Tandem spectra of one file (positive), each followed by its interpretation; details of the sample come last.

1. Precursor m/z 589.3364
    {81.0699, 5} C6H9+
    {85.0284, 5} C4H5O2+
    {95.0855, 8} C7H11+
    {107.0855, 7} C8H11+
    {109.0284, 7} C6H5O2+
    {109.1012, 7} C8H13+
    {119.0855, 5} C9H11+
    {121.1012, 6} C9H13+
    {127.0389, 7} C6H7O3+
    {133.1012, 5} C10H13+
    {135.1168, 8} C10H15+
    {147.1168, 7} C11H15+
    {149.1326, 4} C11H17+
    {187.0602, 8} C8H11O5+
    {201.1640, 6} C15H21+
    {203.1795, 4} C15H23+
    {215.1793, 6} C16H23+
    {231.1380, 6} C15H19O2+
    {349.2524, 11} C25H33O+
    {367.2628, 31} C25H35O2+
    {385.2735, 100} C25H37O3+
    {386.2767, 13}
Interpretation: C33H49O9+; most likely C33H48O9 as [M+H]+. No structure assigned. (p = 0.91). RT 5.3 min.

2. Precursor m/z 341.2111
    {69.0700, 15} C5H9+
    {81.0699, 23} C6H9+
    {93.0699, 14} C7H9+
    {95.0855, 22} C7H11+
    {97.0648, 34} C6H9O+
    {107.0491, 26} C7H7O+
    {107.0855, 18} C8H11+
    {109.1012, 34} C8H13+
    {121.1012, 15} C9H13+
    {133.0649, 14} C9H9O+
    {133.1012, 11} C10H13+
    {135.0441, 50} C8H7O2+
    {135.1168, 24} C10H15+
    {147.0804, 12} C10H11O+ loss of C12H18O2
    {149.0597, 13} C9H9O2+ loss of C13H20O
    {151.0390, 52} C8H7O3+ loss of C14H22
    {161.0961, 13} C11H13O+ loss of C11H16O2
    {175.1118, 14} C12H15O+ loss of C10H14O2
    {203.1066, 26} C13H15O2+ loss of C9H14O
    {231.1015, 15} C14H15O3+ loss of C8H14
    {323.2008, 16} C22H27O2+ loss of H2O
    {341.2115, 100} precursor
Interpretation: The ion is C22H29O3+. (p = 1.00). RT 5.2 min.

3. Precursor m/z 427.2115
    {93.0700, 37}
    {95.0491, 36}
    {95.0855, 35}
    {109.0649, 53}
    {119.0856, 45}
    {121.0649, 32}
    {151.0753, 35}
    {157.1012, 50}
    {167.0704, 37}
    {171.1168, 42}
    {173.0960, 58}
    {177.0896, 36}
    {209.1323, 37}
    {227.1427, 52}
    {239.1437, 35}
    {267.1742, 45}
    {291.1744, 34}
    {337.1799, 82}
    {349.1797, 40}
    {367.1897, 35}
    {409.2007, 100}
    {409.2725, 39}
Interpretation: No annotation. RT 5.2 min.

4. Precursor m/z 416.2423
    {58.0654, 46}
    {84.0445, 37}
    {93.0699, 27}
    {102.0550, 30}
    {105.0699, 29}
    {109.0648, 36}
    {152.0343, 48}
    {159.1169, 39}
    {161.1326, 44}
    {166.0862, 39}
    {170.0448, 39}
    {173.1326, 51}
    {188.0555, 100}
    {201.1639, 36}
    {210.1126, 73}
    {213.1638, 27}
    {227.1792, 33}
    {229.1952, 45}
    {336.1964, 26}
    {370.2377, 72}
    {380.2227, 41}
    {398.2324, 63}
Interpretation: No annotation. RT 5.1 min.

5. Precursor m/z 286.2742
    {81.0699, 7} C6H9+
    {85.1012, 6} C6H13+
    {95.0855, 5} C7H11+ loss of C10H25NO2
    {113.0597, 18} C6H9O2+ loss of C11H27N
    {113.0961, 7} C7H13O+ loss of C10H23NO
    {268.2635, 100} C17H34NO+ loss of H2O
    {269.2672, 10}
    {286.2740, 57} precursor
Interpretation: C17H36NO2+; most likely C17H35NO2 as [M+H]+. No structure assigned. (p = 0.88). RT 5.2 min.

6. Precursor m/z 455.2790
    {57.0702, 27} C4H9+
    {81.0700, 30} C6H9+
    {93.0700, 26} C7H9+
    {95.0856, 32} C7H11+
    {99.0806, 27} C6H11O+
    {107.0856, 29} C8H11+
    {109.1013, 26} C8H13+
    {111.0806, 26} C7H11O+
    {121.1013, 31} C9H13+
    {123.1168, 26} C9H15+
    {133.1014, 33} C10H13+
    {173.0964, 47} C12H13O+
    {187.0755, 30} C12H11O2+
    {189.0911, 22} C12H13O2+
    {265.1586, 22} C19H21O+ loss of C9H18O4
    {279.1380, 37} C19H19O2+ loss of C9H20O3
    {281.1543, 23} C19H21O2+ loss of C9H18O3
    {395.1676, 22}
    {419.2582, 25} C28H35O3+ loss of 2 H2O
    {436.2144, 22}
    {437.2747, 44}
    {455.2774, 100} precursor
Interpretation: The ion is C28H39O5+. (p = 0.97). RT 5.1 min.

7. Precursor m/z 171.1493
    {55.0545, 3} C4H7+ loss of C5H12N2O
    {57.0702, 4} C4H9+ loss of C5H10N2O
    {67.0543, 2} C5H7+ loss of C4H12N2O
    {69.0700, 3} C5H9+ loss of C4H10N2O
    {72.0444, 28} C3H6NO+ loss of C6H13N
    {81.0700, 2}
    {83.0855, 9} C6H11+ loss of C3H8N2O
    {84.0445, 6} C4H6NO+ loss of C5H13N
    {88.0756, 2}
    {89.0710, 56} C3H9N2O+ loss of C6H10
    {102.0187, 2}
    {107.0856, 2} C8H11+ loss of CH8N2O
    {109.1011, 4} C8H13+ loss of CH6N2O
    {111.0441, 2}
    {125.0598, 3}
    {130.0500, 10}
    {130.9665, 4}
    {143.0856, 7}
    {148.9770, 10}
    {153.0910, 4}
    {156.0934, 7}
    {171.1492, 100} precursor
Interpretation: C9H19N2O+; most likely C9H18N2O as [M+H]+. No structure assigned. (p = 0.92). RT 5.2 min.
Ranked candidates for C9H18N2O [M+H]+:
- 14% 3-Cyclohexyl-1,1-dimethylurea, CN(C)C(=O)NC1CCCCC1
- 86% none of these

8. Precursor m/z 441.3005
    {81.0699, 54} C6H9+
    {83.0856, 52} C6H11+
    {95.0856, 58} C7H11+
    {107.0856, 55} C8H11+
    {109.1013, 45} C8H13+
    {111.0805, 43} C7H11O+
    {119.0856, 44} C9H11+
    {121.1012, 43} C9H13+
    {123.1168, 100} C9H15+
    {133.1012, 36} C10H13+
    {134.0964, 37}
    {173.0962, 91} C12H13O+
    {179.1431, 50} C12H19O+
    {199.1118, 40} C14H15O+
    {223.1119, 51} C16H15O+
    {239.1433, 38} C17H19O+
    {263.1434, 41}
    {265.1589, 52} C19H21O+ loss of C9H20O3
    {281.1545, 41} C19H21O2+ loss of C9H20O2
    {282.1617, 36} C19H22O2+•
    {405.2800, 50} C28H37O2+ loss of 2 H2O
    {441.2999, 50} precursor
Interpretation: The ion is C28H41O4+. (p = 0.94). RT 5.2 min.

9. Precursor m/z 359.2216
    {69.0700, 13} C5H9+
    {81.0699, 17} C6H9+
    {95.0856, 14} C7H11+
    {97.0648, 26} C6H9O+
    {107.0491, 20} C7H7O+
    {107.0855, 11} C8H11+
    {109.1012, 18} C8H13+
    {133.0649, 9} C9H9O+
    {135.0441, 35} C8H7O2+
    {135.1169, 11} C10H15+
    {149.0598, 10} C9H9O2+
    {151.0390, 22} C8H7O3+
    {161.0962, 9} C11H13O+ loss of C11H18O3
    {175.1118, 11} C12H15O+ loss of C10H16O3
    {177.0889, 12}
    {203.1067, 24} C13H15O2+ loss of C9H16O2
    {225.1274, 12} C16H17O+ loss of C6H14O3
    {231.1015, 12} C14H15O3+ loss of C8H16O
    {313.1938, 15}
    {323.2010, 19} C22H27O2+ loss of 2 H2O
    {341.2119, 100} C22H29O3+ loss of H2O
    {342.2154, 13}
Interpretation: The ion is C22H31O4+. (p = 1.00). RT 5.2 min.

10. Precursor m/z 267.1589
    {81.0699, 9} C6H9+ loss of C9H14O4
    {95.0856, 9} C7H11+ loss of C8H12O4
    {107.0856, 15} C8H11+ loss of C7H12O4
    {109.1012, 5} C8H13+ loss of C7H10O4
    {111.0441, 12} C6H7O2+ loss of C9H16O2
    {119.0856, 5} C9H11+ loss of C6H12O4
    {121.1012, 5} C9H13+ loss of C6H10O4
    {125.0596, 5} C7H9O2+ loss of C8H14O2
    {136.0618, 6}
    {137.0598, 100} C8H9O2+ loss of C7H14O2
    {137.1074, 7}
    {138.0631, 5}
    {175.1482, 7} C13H19+ loss of C2H4O4
    {185.1325, 9} C14H17+ loss of CH6O4
    {197.1328, 5}
    {203.1431, 12} C14H19O+ loss of CH2O2 + H2O
    {209.1327, 5}
    {213.1274, 9} C15H17O+ loss of 3 H2O
    {221.1537, 9} C14H21O2+ loss of CH2O2
    {231.1381, 7} C15H19O2+ loss of 2 H2O
    {249.1478, 38} C15H21O3+ loss of H2O
    {267.1603, 39} precursor
Interpretation: The ion is C15H23O4+. (p = 1.00). RT 5.3 min.

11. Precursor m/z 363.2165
    {81.0699, 23} C6H9+
    {95.0492, 22} C6H7O+
    {95.0855, 26} C7H11+
    {107.0855, 23} C8H11+
    {123.0440, 79} C7H7O2+
    {141.0546, 25} C7H9O3+
    {201.0911, 25} C13H13O2+ loss of C8H18O3
    {203.1069, 11} C13H15O2+ loss of C8H16O3
    {205.1587, 28} C14H21O+ loss of C7H10O4
    {211.1118, 16}
    {219.1015, 15} C13H15O3+ loss of C8H16O2
    {221.1169, 16} C13H17O3+ loss of C8H14O2
    {223.1691, 55} C14H23O2+ loss of C7H8O3
    {235.1692, 12} C15H23O2+ loss of C6H8O3
    {247.1324, 13} C15H19O3+ loss of C6H12O2
    {281.1898, 15} C20H25O+ loss of CH6O4
    {299.2004, 19} C20H27O2+ loss of CH2O2 + H2O
    {309.1847, 32} C21H25O2+ loss of 3 H2O
    {327.1955, 53} C21H27O3+ loss of 2 H2O
    {345.2058, 83} C21H29O4+ loss of H2O
    {346.2093, 12}
    {363.2166, 100} precursor
Interpretation: The ion is C21H31O5+. Class: Prenol lipids. (p = 1.00). RT 5.4 min.

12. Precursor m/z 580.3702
    {58.0654, 14} C3H8N+
    {70.0652, 13} C4H8N+
    {86.0964, 37} C5H12N+
    {114.0551, 17} C5H8NO2+
    {143.0816, 21}
    {166.1227, 9}
    {194.1176, 100} C11H16NO2+
    {201.1274, 10}
    {211.1440, 11} C11H19N2O2+
    {212.1281, 25} C11H18NO3+
    {257.1495, 16}
    {283.1655, 10} C14H23N2O4+
    {325.2122, 9}
    {326.2075, 17}
    {354.2013, 11}
    {368.2543, 23} C19H34N3O4+
    {396.2492, 11}
    {439.2913, 79} C22H39N4O5+ loss of C7H11NO2
    {440.2946, 11}
    {467.2860, 57} C23H39N4O6+ loss of C6H11NO
    {552.3760, 49}
    {580.3700, 70} precursor
Interpretation: [M+H]+ of C29H49N5O7. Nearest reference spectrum destruxin B2, CC(C)CC1OC(=O)CCNC(=O)C(C)N(C)C(=O)C(C(C)C)N(C)C(=O)C(C(C)C)NC(=O)C2CCCN2C1=O; the fit is partial, so an isomer is as likely. RT 5.4 min.

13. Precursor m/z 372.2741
    {67.0544, 8} C5H7+
    {69.0700, 7} C5H9+
    {74.0237, 29} C2H4NO2+
    {81.0699, 15} C6H9+
    {83.0855, 5} C6H11+
    {93.0699, 6} C7H9+
    {95.0855, 19} C7H11+
    {97.1012, 5} C7H13+
    {107.0856, 5} C8H11+
    {109.1012, 13} C8H13+
    {121.1012, 8} C9H13+
    {123.1168, 5} C9H15+
    {135.1169, 9} C10H15+
    {149.1325, 7} C11H17+
    {248.2373, 51} C17H30N+ loss of C3H8O5
    {249.2413, 7}
    {266.2479, 38} C17H32NO+ loss of C3H6O4
    {267.2512, 5}
    {294.2426, 27} C18H32NO2+ loss of C2H6O3
    {312.2532, 100} C18H34NO3+ loss of C2H4O2
    {313.2566, 15}
    {372.2742, 8} precursor
Interpretation: The ion is C20H38NO5+. (p = 0.99). RT 5.3 min.

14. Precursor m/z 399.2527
    {93.0699, 26} C7H9+
    {95.0491, 14} C6H7O+
    {95.0855, 17} C7H11+
    {97.0648, 19} C6H9O+
    {107.0855, 9} C8H11+
    {109.0648, 49} C7H9O+
    {111.0804, 9} C7H11O+
    {119.0854, 7} C9H11+
    {139.0754, 21} C8H11O2+
    {145.1014, 7} C11H13+
    {155.0703, 100} C8H11O3+
    {157.1010, 27} C12H13+
    {183.1169, 14} C14H15+
    {190.0499, 16}
    {201.1254, 11}
    {227.1431, 8} C16H19O+ loss of C9H16O3
    {243.1743, 15} C17H23O+ loss of C8H12O3
    {259.1664, 9}
    {277.1590, 9}
    {295.1691, 12} C20H23O2+ loss of C5H12O2
    {338.2116, 11}
    {381.2383, 8}
Interpretation: The ion is C25H35O4+. (p = 0.97). RT 5.3 min.

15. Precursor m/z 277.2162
    {67.0543, 12} C5H7+
    {81.0699, 18} C6H9+ loss of C12H20O2
    {93.0699, 24} C7H9+ loss of C11H20O2
    {95.0855, 17} C7H11+ loss of C11H18O2
    {105.0699, 9} C8H9+ loss of C10H20O2
    {107.0855, 13} C8H11+ loss of C10H18O2
    {119.0855, 11} C9H11+ loss of C9H18O2
    {121.0648, 22} C8H9O+ loss of C10H20O
    {121.1011, 16} C9H13+ loss of C9H16O2
    {123.1168, 9} C9H15+ loss of C9H14O2
    {133.1012, 14} C10H13+ loss of C8H16O2
    {135.1168, 9} C10H15+ loss of C8H14O2
    {147.1168, 15} C11H15+ loss of C7H14O2
    {149.1324, 11} C11H17+ loss of C7H12O2
    {161.1324, 9} C12H17+ loss of C6H12O2
    {163.1480, 8} C12H19+ loss of C6H10O2
    {193.1223, 9} C12H17O2+ loss of C6H12
    {207.1379, 14} C13H19O2+ loss of C5H10
    {217.1949, 23} C16H25+ loss of C2H4O2
    {241.1948, 10} C18H25+ loss of 2 H2O
    {259.2056, 13} C18H27O+ loss of H2O
    {277.2160, 100} precursor
Interpretation: The ion is C18H29O2+. (p = 1.00). RT 5.4 min.

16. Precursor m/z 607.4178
    {58.0654, 18} C3H8N+
    {70.0652, 16} C4H8N+
    {86.0600, 13} C4H8NO+
    {100.1121, 46} C6H14N+
    {103.0866, 19} C4H11N2O+
    {114.0550, 61} C5H8NO2+
    {157.0972, 100} C7H13N2O2+
    {183.1492, 61} C10H19N2O+
    {211.1442, 13} C11H19N2O2+
    {213.1598, 17} C11H21N2O2+
    {224.1645, 8} C13H22NO2+
    {242.1863, 40} C12H24N3O2+
    {270.1813, 69} C13H24N3O3+
    {296.1971, 8} C15H26N3O3+
    {338.2437, 35} C18H32N3O3+
    {367.2307, 18} C13H31N6O6+
    {385.2732, 8} C25H37O3+
    {397.2806, 7} C20H37N4O4+
    {452.3230, 23} C23H42N5O4+ loss of C8H13NO2
    {480.3179, 47} C24H42N5O5+ loss of C7H13NO
    {481.3208, 7}
    {607.4180, 53} precursor
Interpretation: C31H55N6O6+; most likely C31H54N6O6 as [M+H]+. No structure assigned. (p = 0.99). RT 5.3 min.

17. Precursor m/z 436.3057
    {69.0700, 7} C5H9+
    {81.0699, 8} C6H9+
    {93.0699, 7} C7H9+
    {95.0855, 9} C7H11+
    {97.0647, 6} C6H9O+
    {107.0856, 8} C8H11+
    {109.0648, 42} C7H9O+
    {109.1013, 7} C8H13+
    {111.0804, 11} C7H11O+
    {113.0597, 22} C6H9O2+
    {119.0855, 6} C9H11+
    {121.1013, 6} C9H13+
    {123.1169, 7} C9H15+
    {135.1168, 6} C10H15+
    {155.0703, 100} C8H11O3+
    {157.1010, 6} C12H13+
    {163.0729, 6}
    {173.0962, 6} C12H13O+
    {177.0886, 11}
    {207.0992, 9}
    {279.1381, 6}
    {355.1517, 8}
Interpretation: C25H42NO5+; most likely C25H38O5 as [M+NH4]+. No structure assigned. (p = 0.92). RT 5.1 min.

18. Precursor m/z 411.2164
    {93.0700, 52} C7H9+
    {95.0856, 29} C7H11+
    {107.0856, 30} C8H11+
    {109.0649, 28} C7H9O+
    {119.0856, 24} C9H11+
    {121.0649, 53} C8H9O+
    {135.0805, 35} C9H11O+
    {149.0598, 36} C9H9O2+
    {157.1012, 30} C12H13+
    {167.0707, 23} C9H11O3+
    {173.0961, 24} C12H13O+
    {177.0906, 38} C11H13O2+
    {209.1325, 26} C16H17+
    {227.1432, 100} C16H19O+ loss of C9H12O4
    {243.1382, 39} C16H19O2+ loss of C9H12O3
    {271.1323, 51} C17H19O3+ loss of C8H12O2
    {272.1399, 34} C17H20O3+•
    {333.1844, 32} C23H25O2+ loss of C2H6O3
    {351.1953, 34} C23H27O3+ loss of C2H4O2
    {375.1956, 30} C25H27O3+ loss of 2 H2O
    {381.0581, 34}
    {393.2066, 40} C25H29O4+ loss of H2O
Interpretation: The ion is C25H31O5+. (p = 1.00). RT 5.2 min.

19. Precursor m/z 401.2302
    {81.0699, 2} C6H9+
    {93.0699, 3} C7H9+
    {95.0856, 4} C7H11+
    {107.0856, 3} C8H11+
    {109.0649, 2} C7H9O+
    {109.1012, 2} C8H13+
    {111.0805, 2} C7H11O+
    {119.0856, 2} C9H11+
    {121.1012, 2} C9H13+
    {135.1170, 1}
    {145.1012, 1}
    {147.1168, 1}
    {149.1326, 2} C11H17+
    {157.1012, 2} C12H13+
    {159.1169, 1}
    {227.1434, 2} C16H19O+ loss of C6H15NaO4
    {261.1827, 39} C15H26NaO2+ loss of C7H8O3
    {262.1864, 4}
    {303.1738, 2}
    {365.2480, 2}
    {383.2583, 2}
    {401.2296, 100} precursor
Interpretation: The ion is C22H34NaO5+. (p = 0.95). RT 5.2 min.

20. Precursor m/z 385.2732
    {81.0699, 12} C6H9+
    {93.0699, 10} C7H9+
    {95.0855, 18} C7H11+
    {107.0856, 16} C8H11+
    {109.1012, 12} C8H13+
    {119.0855, 11} C9H11+
    {121.1012, 12} C9H13+
    {133.1012, 9} C10H13+
    {135.1169, 16} C10H15+
    {147.1168, 13} C11H15+
    {159.1168, 9} C12H15+
    {185.1326, 10} C14H17+
    {201.1637, 10} C15H21+ loss of C10H16O3
    {213.1275, 10} C15H17O+ loss of C10H20O2
    {215.1795, 14} C16H23+ loss of C9H14O3
    {231.1380, 16} C15H19O2+ loss of C10H18O
    {321.2571, 9} C24H33+ loss of CH2O2 + H2O
    {337.2526, 9} C24H33O+ loss of CH4O2
    {349.2526, 20} C25H33O+ loss of 2 H2O
    {367.2630, 59} C25H35O2+ loss of H2O
    {368.2663, 10}
    {385.2737, 100} precursor
Interpretation: The ion is C25H37O3+. (p = 1.00). RT 5.3 min.

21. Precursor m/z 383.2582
    {93.0699, 18} C7H9+
    {95.0856, 19} C7H11+
    {97.0649, 11} C6H9O+
    {107.0855, 11} C8H11+
    {109.0649, 47} C7H9O+
    {111.0805, 13} C7H11O+
    {133.1012, 11} C10H13+
    {145.1012, 13} C11H13+
    {155.0703, 100} C8H11O3+
    {157.1010, 14} C12H13+
    {183.1170, 15} C14H15+
    {185.1326, 38} C14H17+ loss of C11H18O3
    {187.1482, 19} C14H19+ loss of C11H16O3
    {197.1326, 17} C15H17+ loss of C10H18O3
    {225.1638, 20} C17H21+ loss of C8H14O3
    {227.1794, 11} C17H23+ loss of C8H12O3
    {235.1483, 11} C18H19+ loss of C7H16O3
    {251.1794, 13} C19H23+ loss of C6H12O3
    {267.2108, 21} C20H27+ loss of C5H8O3
    {305.2258, 19} C23H29+ loss of C2H6O3
    {365.2480, 27} C25H33O2+ loss of H2O
    {383.2581, 32} precursor
Interpretation: The ion is C25H35O3+. (p = 0.98). RT 5.1 min.

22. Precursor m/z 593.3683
    {85.0284, 25} C4H5O2+
    {85.0648, 10} C5H9O+
    {97.0285, 6} C5H5O2+
    {107.0856, 8} C8H11+
    {109.1013, 11} C8H13+
    {113.0597, 9} C6H9O2+
    {121.1012, 11} C9H13+
    {127.0390, 9} C6H7O3+
    {133.1012, 8} C10H13+
    {145.0496, 8} C6H9O4+
    {145.1012, 7} C11H13+
    {147.1169, 13} C11H15+
    {157.1012, 31} C12H13+
    {159.1169, 10} C12H15+
    {171.1168, 8} C13H15+
    {253.1951, 100} C19H25+
    {254.1986, 10}
    {271.2058, 42} C19H27O+
    {433.2583, 26} C25H37O6+ loss of C8H16O3
    {517.3165, 8} C30H45O7+ loss of C3H8O2
    {575.3578, 31} C33H51O8+ loss of H2O
    {593.3702, 10} precursor
Interpretation: The ion is C33H53O9+. (p = 1.00). RT 5.1 min.

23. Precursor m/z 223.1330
    {105.0700, 26} C8H9+ loss of C5H10O3
    {107.0856, 26} C8H11+ loss of C5H8O3
    {109.0648, 28} C7H9O+ loss of C6H10O2
    {111.0441, 26} C6H7O2+ loss of C7H12O
    {119.0856, 50} C9H11+ loss of C4H8O3
    {135.0806, 17} C9H11O+ loss of C4H8O2
    {137.0962, 51} C9H13O+ loss of C4H6O2
    {145.1012, 100} C11H13+ loss of C2H6O3
    {147.1169, 42} C11H15+ loss of C2H4O3
    {149.0234, 39}
    {149.0962, 20} C10H13O+ loss of C3H6O2
    {159.9693, 19}
    {163.1118, 26} C11H15O+ loss of C2H4O2
    {164.1197, 20} C11H16O+•
    {173.0962, 33} C12H13O+ loss of CH6O2
    {177.0550, 15}
    {177.1275, 55} C12H17O+ loss of CH2O2
    {181.0861, 75} C10H13O3+ loss of C3H6
    {183.1017, 22} C10H15O3+ loss of C3H4
    {191.1068, 48} C12H15O2+ loss of CH4O
    {205.1224, 33} C13H17O2+ loss of H2O
    {223.1320, 21} precursor
Interpretation: The ion is C13H19O3+. (p = 1.00). RT 5.2 min.

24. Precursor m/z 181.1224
    {67.0543, 12} C5H7+ loss of C6H10O2
    {79.0542, 16} C6H7+ loss of C5H10O2
    {81.0699, 43} C6H9+ loss of C5H8O2
    {93.0699, 23} C7H9+ loss of C4H8O2
    {95.0855, 3}
    {107.0855, 13} C8H11+ loss of C3H6O2
    {119.0856, 12} C9H11+ loss of C2H6O2
    {121.0650, 5} C8H9O+ loss of C3H8O
    {121.1012, 100} C9H13+ loss of C2H4O2
    {122.1045, 7}
    {135.0808, 3}
    {135.1168, 36} C10H15+ loss of CH2O2
    {145.1012, 26} C11H13+ loss of 2 H2O
    {163.0755, 4}
    {163.1116, 37} C11H15O+ loss of H2O
    {164.1153, 3}
    {181.1221, 17} precursor
Interpretation: C11H17O2+; most likely C11H16O2 as [M+H]+. No structure assigned. (p = 0.88). RT 5.4 min.

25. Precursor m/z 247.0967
    {95.0492, 2} C6H7O+ loss of C8H8O3
    {123.0440, 2} C7H7O2+ loss of C7H8O2
    {131.0856, 4} C10H11+ loss of C4H4O4
    {135.0441, 15} C8H7O2+ loss of C6H8O2
    {139.0390, 2} C7H7O3+ loss of C7H8O
    {141.0546, 3} C7H9O3+ loss of C7H6O
    {143.0856, 2} C11H11+ loss of C3H4O4
    {151.0754, 4} C9H11O2+ loss of C5H4O2
    {159.0804, 13} C11H11O+ loss of C3H4O3
    {161.0963, 2} C11H13O+ loss of C3H2O3
    {173.0962, 2} C12H13O+ loss of C2H2O3
    {177.0910, 2} C11H13O2+ loss of C3H2O2
    {187.0754, 12} C12H11O2+ loss of C2H4O2
    {188.0829, 2} C12H12O2+•
    {191.1067, 4} C12H15O2+ loss of C2O2
    {201.0906, 2} C13H13O2+ loss of CH2O2
    {203.1068, 3} C13H15O2+ loss of CO2
    {204.0784, 2} C12H12O3+•
    {219.1015, 7} C13H15O3+ loss of CO
    {229.1227, 2}
    {229.1588, 2}
    {247.0960, 100} precursor
Interpretation: The ion is C14H15O4+. (p = 1.00). RT 5.2 min.

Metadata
Species: Alternaria
MS platform: Q Exactive
Sample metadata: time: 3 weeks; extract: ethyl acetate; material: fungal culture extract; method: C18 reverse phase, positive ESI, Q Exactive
Data set: Chemical and Genetic Fungal Diversity
Accession: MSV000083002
